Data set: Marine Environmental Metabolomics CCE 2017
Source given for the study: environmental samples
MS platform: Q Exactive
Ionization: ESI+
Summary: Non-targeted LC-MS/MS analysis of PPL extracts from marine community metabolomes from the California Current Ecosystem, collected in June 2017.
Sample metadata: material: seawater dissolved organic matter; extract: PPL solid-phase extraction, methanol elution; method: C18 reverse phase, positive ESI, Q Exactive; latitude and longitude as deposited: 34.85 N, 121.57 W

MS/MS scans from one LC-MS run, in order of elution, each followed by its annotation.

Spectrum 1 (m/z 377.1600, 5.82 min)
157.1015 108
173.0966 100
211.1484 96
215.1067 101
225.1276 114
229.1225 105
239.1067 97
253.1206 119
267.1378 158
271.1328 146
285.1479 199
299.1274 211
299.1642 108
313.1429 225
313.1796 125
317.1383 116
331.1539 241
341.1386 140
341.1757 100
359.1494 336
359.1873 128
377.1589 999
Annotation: Composition C20H25O7+; not identified further. Confidence 1.00.
Fragment ions: 157.1015 = C12H13+; 173.0966 = C12H13O+; 211.1484 = C16H19+; 215.1067 = C14H15O2+; 225.1276 = C16H17O+; 229.1225 = C15H17O2+; 239.1067 = C16H15O2+; 267.1378 = C18H19O2+; 271.1328 = C17H19O3+; 285.1479 = C18H21O3+; 299.1274 = C18H19O4+; 299.1642 = C19H23O3+; 313.1429 = C19H21O4+; 317.1383 = C18H21O5+; 331.1539 = C19H23O5+; 341.1386 = C20H21O5+; 359.1494 = C20H23O6+; 377.1589 = C20H25O7+ precursor

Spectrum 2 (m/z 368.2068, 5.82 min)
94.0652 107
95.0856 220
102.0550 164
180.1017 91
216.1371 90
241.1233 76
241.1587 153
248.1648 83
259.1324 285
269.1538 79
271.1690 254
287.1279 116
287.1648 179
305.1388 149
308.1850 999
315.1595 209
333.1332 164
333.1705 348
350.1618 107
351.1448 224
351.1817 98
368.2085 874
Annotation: Composition C19H30NO6+; not identified further. Confidence 0.99.
Fragment ions: 95.0856 = C7H11+; 180.1017 = C10H14NO2+; 241.1233 = C16H17O2+; 241.1587 = C17H21O+; 248.1648 = C15H22NO2+; 259.1324 = C16H19O3+; 269.1538 = C18H21O2+; 271.1690 = C18H23O2+; 287.1279 = C17H19O4+; 287.1648 = C18H23O3+; 305.1388 = C17H21O5+; 308.1850 = C17H26NO4+; 315.1595 = C19H23O4+; 333.1705 = C19H25O5+; 351.1817 = C19H27O6+; 368.2085 = C19H30NO6+ precursor

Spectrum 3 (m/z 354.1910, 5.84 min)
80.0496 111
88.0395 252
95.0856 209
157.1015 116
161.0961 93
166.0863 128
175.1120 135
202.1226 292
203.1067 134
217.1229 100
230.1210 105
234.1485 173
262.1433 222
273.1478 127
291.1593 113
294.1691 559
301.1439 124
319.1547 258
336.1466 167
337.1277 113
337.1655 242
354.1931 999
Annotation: Composition C18H28NO6+; not identified further. Class: Carboxylic acids and derivatives. Confidence 0.99.
Fragment ions: 80.0496 = C5H6N+; 88.0395 = C3H6NO2+; 95.0856 = C7H11+; 157.1015 = C12H13+; 161.0961 = C11H13O+; 166.0863 = C9H12NO2+; 175.1120 = C12H15O+; 202.1226 = C13H16NO+; 203.1067 = C13H15O2+; 217.1229 = C14H17O2+; 234.1485 = C14H20NO2+; 262.1433 = C15H20NO3+; 273.1478 = C17H21O3+; 291.1593 = C17H23O4+; 294.1691 = C16H24NO4+; 301.1439 = C18H21O4+; 319.1547 = C18H23O5+; 337.1655 = C18H25O6+; 354.1931 = C18H28NO6+ precursor

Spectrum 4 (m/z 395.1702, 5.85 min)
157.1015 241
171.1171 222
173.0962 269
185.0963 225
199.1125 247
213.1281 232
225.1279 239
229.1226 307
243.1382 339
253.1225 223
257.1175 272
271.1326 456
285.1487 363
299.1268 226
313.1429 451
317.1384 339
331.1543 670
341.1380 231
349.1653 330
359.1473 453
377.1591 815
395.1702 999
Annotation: Ion C20H27O8+, likely [M+H]+ of C20H26O8; structure open. Confidence 0.95.
Fragment ions: 157.1015 = C12H13+; 171.1171 = C13H15+; 173.0962 = C12H13O+; 185.0963 = C13H13O+; 199.1125 = C14H15O+; 213.1281 = C15H17O+; 225.1279 = C16H17O+; 229.1226 = C15H17O2+; 243.1382 = C16H19O2+; 253.1225 = C17H17O2+; 257.1175 = C16H17O3+; 271.1326 = C17H19O3+; 285.1487 = C18H21O3+; 299.1268 = C18H19O4+; 313.1429 = C19H21O4+; 317.1384 = C18H21O5+; 331.1543 = C19H23O5+; 341.1380 = C20H21O5+; 349.1653 = C19H25O6+; 377.1591 = C20H25O7+; 395.1702 = C20H27O8+ precursor

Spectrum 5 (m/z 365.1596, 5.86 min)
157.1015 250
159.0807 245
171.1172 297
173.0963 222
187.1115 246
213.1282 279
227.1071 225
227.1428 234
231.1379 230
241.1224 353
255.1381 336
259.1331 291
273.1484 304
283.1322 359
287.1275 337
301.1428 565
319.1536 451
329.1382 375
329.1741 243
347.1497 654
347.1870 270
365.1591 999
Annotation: Composition C19H25O7+; not identified further. Confidence 1.00.
Fragment ions: 157.1015 = C12H13+; 159.0807 = C11H11O+; 171.1172 = C13H15+; 173.0963 = C12H13O+; 187.1115 = C13H15O+; 213.1282 = C15H17O+; 227.1071 = C15H15O2+; 227.1428 = C16H19O+; 231.1379 = C15H19O2+; 241.1224 = C16H17O2+; 255.1381 = C17H19O2+; 259.1331 = C16H19O3+; 273.1484 = C17H21O3+; 283.1322 = C18H19O3+; 287.1275 = C17H19O4+; 301.1428 = C18H21O4+; 319.1536 = C18H23O5+; 329.1382 = C19H21O5+; 347.1497 = C19H23O6+; 365.1591 = C19H25O7+ precursor

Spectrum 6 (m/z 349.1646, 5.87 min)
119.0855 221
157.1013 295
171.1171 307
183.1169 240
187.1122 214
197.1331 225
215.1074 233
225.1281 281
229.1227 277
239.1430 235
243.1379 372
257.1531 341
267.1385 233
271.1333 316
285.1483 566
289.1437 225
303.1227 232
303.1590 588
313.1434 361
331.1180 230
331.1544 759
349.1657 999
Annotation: Composition C19H25O6+; not identified further. Confidence 1.00.
Fragment ions: 119.0855 = C9H11+; 157.1013 = C12H13+; 171.1171 = C13H15+; 183.1169 = C14H15+; 187.1122 = C13H15O+; 197.1331 = C15H17+; 215.1074 = C14H15O2+; 225.1281 = C16H17O+; 229.1227 = C15H17O2+; 239.1430 = C17H19O+; 243.1379 = C16H19O2+; 257.1531 = C17H21O2+; 267.1385 = C18H19O2+; 271.1333 = C17H19O3+; 285.1483 = C18H21O3+; 289.1437 = C17H21O4+; 303.1227 = C17H19O5+; 303.1590 = C18H23O4+; 313.1434 = C19H21O4+; 331.1544 = C19H23O5+; 349.1657 = C19H25O6+ precursor

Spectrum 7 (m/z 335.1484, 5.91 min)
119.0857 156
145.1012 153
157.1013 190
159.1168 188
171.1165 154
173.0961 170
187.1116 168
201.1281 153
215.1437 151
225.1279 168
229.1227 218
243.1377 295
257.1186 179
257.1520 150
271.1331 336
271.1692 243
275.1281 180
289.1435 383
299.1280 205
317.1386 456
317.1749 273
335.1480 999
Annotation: Composition C18H23O6+; not identified further. Confidence 1.00.
Fragment ions: 119.0857 = C9H11+; 145.1012 = C11H13+; 157.1013 = C12H13+; 159.1168 = C12H15+; 171.1165 = C13H15+; 173.0961 = C12H13O+; 187.1116 = C13H15O+; 201.1281 = C14H17O+; 215.1437 = C15H19O+; 225.1279 = C16H17O+; 229.1227 = C15H17O2+; 243.1377 = C16H19O2+; 271.1331 = C17H19O3+; 275.1281 = C16H19O4+; 289.1435 = C17H21O4+; 299.1280 = C18H19O4+; 317.1386 = C18H21O5+; 335.1480 = C18H23O6+ precursor

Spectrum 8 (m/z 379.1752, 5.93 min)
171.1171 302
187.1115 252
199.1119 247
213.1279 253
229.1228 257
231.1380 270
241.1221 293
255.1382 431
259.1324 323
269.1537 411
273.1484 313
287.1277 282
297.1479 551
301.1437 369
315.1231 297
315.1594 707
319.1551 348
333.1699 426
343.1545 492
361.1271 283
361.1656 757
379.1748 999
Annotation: Ion C20H27O7+, likely [M+H]+ of C20H26O7; structure open. Confidence 0.93.
Fragment ions: 171.1171 = C13H15+; 187.1115 = C13H15O+; 199.1119 = C14H15O+; 213.1279 = C15H17O+; 229.1228 = C15H17O2+; 231.1380 = C15H19O2+; 241.1221 = C16H17O2+; 255.1382 = C17H19O2+; 259.1324 = C16H19O3+; 269.1537 = C18H21O2+; 273.1484 = C17H21O3+; 287.1277 = C17H19O4+; 297.1479 = C19H21O3+; 301.1437 = C18H21O4+; 315.1231 = C18H19O5+; 315.1594 = C19H23O4+; 319.1551 = C18H23O5+; 333.1699 = C19H25O5+; 343.1545 = C20H23O5+; 361.1656 = C20H25O6+; 379.1748 = C20H27O7+ precursor

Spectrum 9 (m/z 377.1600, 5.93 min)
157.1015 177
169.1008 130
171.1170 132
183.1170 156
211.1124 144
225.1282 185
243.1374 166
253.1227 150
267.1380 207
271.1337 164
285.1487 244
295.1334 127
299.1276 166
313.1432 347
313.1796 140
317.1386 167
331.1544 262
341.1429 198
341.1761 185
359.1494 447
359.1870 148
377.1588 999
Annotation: Composition C20H25O7+; not identified further. Confidence 1.00.
Fragment ions: 157.1015 = C12H13+; 169.1008 = C13H13+; 171.1170 = C13H15+; 183.1170 = C14H15+; 211.1124 = C15H15O+; 225.1282 = C16H17O+; 243.1374 = C16H19O2+; 253.1227 = C17H17O2+; 267.1380 = C18H19O2+; 271.1337 = C17H19O3+; 285.1487 = C18H21O3+; 295.1334 = C19H19O3+; 299.1276 = C18H19O4+; 313.1432 = C19H21O4+; 317.1386 = C18H21O5+; 331.1544 = C19H23O5+; 359.1494 = C20H23O6+; 377.1588 = C20H25O7+ precursor

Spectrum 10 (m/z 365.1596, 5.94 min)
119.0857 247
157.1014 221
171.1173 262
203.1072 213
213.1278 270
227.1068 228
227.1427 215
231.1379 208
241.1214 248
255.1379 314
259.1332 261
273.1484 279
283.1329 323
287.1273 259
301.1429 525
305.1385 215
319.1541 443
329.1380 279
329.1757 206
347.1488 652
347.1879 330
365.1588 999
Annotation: Ion C19H25O7+, likely [M+H]+ of C19H24O7; structure open. Confidence 0.88.
Fragment ions: 119.0857 = C9H11+; 157.1014 = C12H13+; 171.1173 = C13H15+; 203.1072 = C13H15O2+; 213.1278 = C15H17O+; 227.1068 = C15H15O2+; 227.1427 = C16H19O+; 231.1379 = C15H19O2+; 255.1379 = C17H19O2+; 259.1332 = C16H19O3+; 273.1484 = C17H21O3+; 283.1329 = C18H19O3+; 287.1273 = C17H19O4+; 301.1429 = C18H21O4+; 305.1385 = C17H21O5+; 319.1541 = C18H23O5+; 329.1380 = C19H21O5+; 347.1488 = C19H23O6+; 365.1588 = C19H25O7+ precursor

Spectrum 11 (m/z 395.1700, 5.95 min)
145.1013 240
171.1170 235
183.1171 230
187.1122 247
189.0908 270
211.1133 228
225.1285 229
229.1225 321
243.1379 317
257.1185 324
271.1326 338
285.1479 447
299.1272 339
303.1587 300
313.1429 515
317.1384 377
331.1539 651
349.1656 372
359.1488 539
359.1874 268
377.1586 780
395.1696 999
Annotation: Ion C20H27O8+, likely [M+H]+ of C20H26O8; structure open. Confidence 0.88.
Fragment ions: 145.1013 = C11H13+; 171.1170 = C13H15+; 183.1171 = C14H15+; 187.1122 = C13H15O+; 189.0908 = C12H13O2+; 225.1285 = C16H17O+; 229.1225 = C15H17O2+; 243.1379 = C16H19O2+; 271.1326 = C17H19O3+; 285.1479 = C18H21O3+; 299.1272 = C18H19O4+; 303.1587 = C18H23O4+; 313.1429 = C19H21O4+; 317.1384 = C18H21O5+; 331.1539 = C19H23O5+; 349.1656 = C19H25O6+; 359.1488 = C20H23O6+; 377.1586 = C20H25O7+; 395.1696 = C20H27O8+ precursor

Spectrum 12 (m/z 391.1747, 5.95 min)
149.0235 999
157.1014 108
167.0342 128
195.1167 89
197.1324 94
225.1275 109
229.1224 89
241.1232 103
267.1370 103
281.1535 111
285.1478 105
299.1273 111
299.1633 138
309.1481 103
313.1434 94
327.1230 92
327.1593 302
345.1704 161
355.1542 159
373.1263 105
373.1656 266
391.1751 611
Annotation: Composition C21H27O7+; not identified further. Confidence 1.00.
Fragment ions: 149.0235 = C8H5O3+; 157.1014 = C12H13+; 167.0342 = C8H7O4+; 195.1167 = C15H15+; 197.1324 = C15H17+; 225.1275 = C16H17O+; 229.1224 = C15H17O2+; 241.1232 = C16H17O2+; 281.1535 = C19H21O2+; 285.1478 = C18H21O3+; 299.1273 = C18H19O4+; 299.1633 = C19H23O3+; 309.1481 = C20H21O3+; 313.1434 = C19H21O4+; 327.1230 = C19H19O5+; 327.1593 = C20H23O4+; 345.1704 = C20H25O5+; 355.1542 = C21H23O5+; 373.1656 = C21H25O6+; 391.1751 = C21H27O7+ precursor

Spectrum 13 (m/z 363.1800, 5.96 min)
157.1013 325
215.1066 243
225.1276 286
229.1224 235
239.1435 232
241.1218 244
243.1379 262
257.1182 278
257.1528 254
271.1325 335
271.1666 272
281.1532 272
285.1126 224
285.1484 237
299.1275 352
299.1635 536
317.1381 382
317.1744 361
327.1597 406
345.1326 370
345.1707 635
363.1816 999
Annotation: Composition C20H27O6+; not identified further. Confidence 1.00.
Fragment ions: 157.1013 = C12H13+; 215.1066 = C14H15O2+; 225.1276 = C16H17O+; 229.1224 = C15H17O2+; 239.1435 = C17H19O+; 241.1218 = C16H17O2+; 243.1379 = C16H19O2+; 257.1182 = C16H17O3+; 257.1528 = C17H21O2+; 271.1325 = C17H19O3+; 281.1532 = C19H21O2+; 285.1126 = C17H17O4+; 285.1484 = C18H21O3+; 299.1275 = C18H19O4+; 299.1635 = C19H23O3+; 317.1381 = C18H21O5+; 317.1744 = C19H25O4+; 327.1597 = C20H23O4+; 345.1707 = C20H25O5+; 363.1816 = C20H27O6+ precursor

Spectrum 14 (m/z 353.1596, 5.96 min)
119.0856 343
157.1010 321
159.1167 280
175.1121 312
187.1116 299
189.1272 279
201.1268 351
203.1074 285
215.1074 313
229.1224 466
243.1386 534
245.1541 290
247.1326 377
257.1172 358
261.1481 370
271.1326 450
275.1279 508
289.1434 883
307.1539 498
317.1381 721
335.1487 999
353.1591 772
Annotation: Ion C18H25O7+, likely [M+H]+ of C18H24O7; structure open. Confidence 0.88.
Fragment ions: 119.0856 = C9H11+; 157.1010 = C12H13+; 159.1167 = C12H15+; 175.1121 = C12H15O+; 187.1116 = C13H15O+; 189.1272 = C13H17O+; 201.1268 = C14H17O+; 203.1074 = C13H15O2+; 215.1074 = C14H15O2+; 229.1224 = C15H17O2+; 243.1386 = C16H19O2+; 245.1541 = C16H21O2+; 247.1326 = C15H19O3+; 257.1172 = C16H17O3+; 261.1481 = C16H21O3+; 271.1326 = C17H19O3+; 275.1279 = C16H19O4+; 289.1434 = C17H21O4+; 307.1539 = C17H23O5+; 317.1381 = C18H21O5+; 335.1487 = C18H23O6+; 353.1591 = C18H25O7+ precursor

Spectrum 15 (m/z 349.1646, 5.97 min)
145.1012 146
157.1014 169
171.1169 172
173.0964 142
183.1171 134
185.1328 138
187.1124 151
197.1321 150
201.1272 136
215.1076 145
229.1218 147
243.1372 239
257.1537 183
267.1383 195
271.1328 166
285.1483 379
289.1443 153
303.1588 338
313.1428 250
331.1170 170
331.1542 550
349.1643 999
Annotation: Composition C19H25O6+; not identified further. Confidence 1.00.
Fragment ions: 145.1012 = C11H13+; 157.1014 = C12H13+; 171.1169 = C13H15+; 173.0964 = C12H13O+; 183.1171 = C14H15+; 185.1328 = C14H17+; 187.1124 = C13H15O+; 197.1321 = C15H17+; 201.1272 = C14H17O+; 215.1076 = C14H15O2+; 229.1218 = C15H17O2+; 243.1372 = C16H19O2+; 257.1537 = C17H21O2+; 267.1383 = C18H19O2+; 271.1328 = C17H19O3+; 285.1483 = C18H21O3+; 289.1443 = C17H21O4+; 303.1588 = C18H23O4+; 313.1428 = C19H21O4+; 331.1542 = C19H23O5+; 349.1643 = C19H25O6+ precursor

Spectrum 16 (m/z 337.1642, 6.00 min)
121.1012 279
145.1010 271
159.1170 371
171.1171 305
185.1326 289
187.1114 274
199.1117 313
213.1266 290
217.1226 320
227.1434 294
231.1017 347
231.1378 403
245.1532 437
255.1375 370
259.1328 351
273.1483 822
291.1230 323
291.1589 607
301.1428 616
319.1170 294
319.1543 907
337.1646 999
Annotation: Ion C18H25O6+, likely [M+H]+ of C18H24O6; structure open. Confidence 0.96.
Fragment ions: 121.1012 = C9H13+; 145.1010 = C11H13+; 159.1170 = C12H15+; 171.1171 = C13H15+; 185.1326 = C14H17+; 187.1114 = C13H15O+; 199.1117 = C14H15O+; 213.1266 = C15H17O+; 217.1226 = C14H17O2+; 227.1434 = C16H19O+; 231.1017 = C14H15O3+; 231.1378 = C15H19O2+; 245.1532 = C16H21O2+; 255.1375 = C17H19O2+; 259.1328 = C16H19O3+; 273.1483 = C17H21O3+; 291.1230 = C16H19O5+; 291.1589 = C17H23O4+; 301.1428 = C18H21O4+; 319.1543 = C18H23O5+; 337.1646 = C18H25O6+ precursor

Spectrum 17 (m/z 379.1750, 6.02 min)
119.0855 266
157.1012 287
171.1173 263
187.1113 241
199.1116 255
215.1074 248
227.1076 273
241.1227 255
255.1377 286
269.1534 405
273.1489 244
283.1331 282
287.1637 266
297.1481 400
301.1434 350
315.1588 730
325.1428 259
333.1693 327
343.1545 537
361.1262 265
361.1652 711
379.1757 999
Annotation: Ion C20H27O7+, likely [M+H]+ of C20H26O7; structure open. Confidence 0.94.
Fragment ions: 119.0855 = C9H11+; 157.1012 = C12H13+; 171.1173 = C13H15+; 187.1113 = C13H15O+; 199.1116 = C14H15O+; 215.1074 = C14H15O2+; 227.1076 = C15H15O2+; 241.1227 = C16H17O2+; 255.1377 = C17H19O2+; 269.1534 = C18H21O2+; 273.1489 = C17H21O3+; 283.1331 = C18H19O3+; 287.1637 = C18H23O3+; 297.1481 = C19H21O3+; 301.1434 = C18H21O4+; 315.1588 = C19H23O4+; 325.1428 = C20H21O4+; 333.1693 = C19H25O5+; 343.1545 = C20H23O5+; 361.1652 = C20H25O6+; 379.1757 = C20H27O7+ precursor

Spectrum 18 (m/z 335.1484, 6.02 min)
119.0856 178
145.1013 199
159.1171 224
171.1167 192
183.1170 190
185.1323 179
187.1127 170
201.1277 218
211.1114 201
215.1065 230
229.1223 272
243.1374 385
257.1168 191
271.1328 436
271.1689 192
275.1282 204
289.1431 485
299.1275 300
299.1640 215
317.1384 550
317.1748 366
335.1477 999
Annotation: Composition C18H23O6+; not identified further. Confidence 1.00.
Fragment ions: 119.0856 = C9H11+; 145.1013 = C11H13+; 159.1171 = C12H15+; 171.1167 = C13H15+; 183.1170 = C14H15+; 185.1323 = C14H17+; 187.1127 = C13H15O+; 201.1277 = C14H17O+; 211.1114 = C15H15O+; 215.1065 = C14H15O2+; 229.1223 = C15H17O2+; 243.1374 = C16H19O2+; 257.1168 = C16H17O3+; 271.1328 = C17H19O3+; 275.1282 = C16H19O4+; 289.1431 = C17H21O4+; 299.1275 = C18H19O4+; 317.1384 = C18H21O5+; 335.1477 = C18H23O6+ precursor

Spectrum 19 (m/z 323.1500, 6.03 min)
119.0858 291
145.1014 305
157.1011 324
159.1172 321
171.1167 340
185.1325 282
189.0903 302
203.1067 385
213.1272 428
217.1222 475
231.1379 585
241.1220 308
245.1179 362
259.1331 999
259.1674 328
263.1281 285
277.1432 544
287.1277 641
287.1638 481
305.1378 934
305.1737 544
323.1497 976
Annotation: Ion C17H23O6+, likely [M+H]+ of C17H22O6; structure open. Confidence 0.85.
Fragment ions: 119.0858 = C9H11+; 145.1014 = C11H13+; 157.1011 = C12H13+; 159.1172 = C12H15+; 171.1167 = C13H15+; 185.1325 = C14H17+; 189.0903 = C12H13O2+; 203.1067 = C13H15O2+; 213.1272 = C15H17O+; 217.1222 = C14H17O2+; 231.1379 = C15H19O2+; 241.1220 = C16H17O2+; 245.1179 = C15H17O3+; 259.1331 = C16H19O3+; 263.1281 = C15H19O4+; 277.1432 = C16H21O4+; 287.1277 = C17H19O4+; 305.1378 = C17H21O5+; 323.1497 = C17H23O6+ precursor

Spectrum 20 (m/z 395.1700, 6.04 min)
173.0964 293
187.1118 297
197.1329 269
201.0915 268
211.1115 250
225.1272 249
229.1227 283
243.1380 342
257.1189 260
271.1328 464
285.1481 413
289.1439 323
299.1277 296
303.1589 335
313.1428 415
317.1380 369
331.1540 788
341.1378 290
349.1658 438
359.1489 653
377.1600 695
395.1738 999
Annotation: Unassigned.
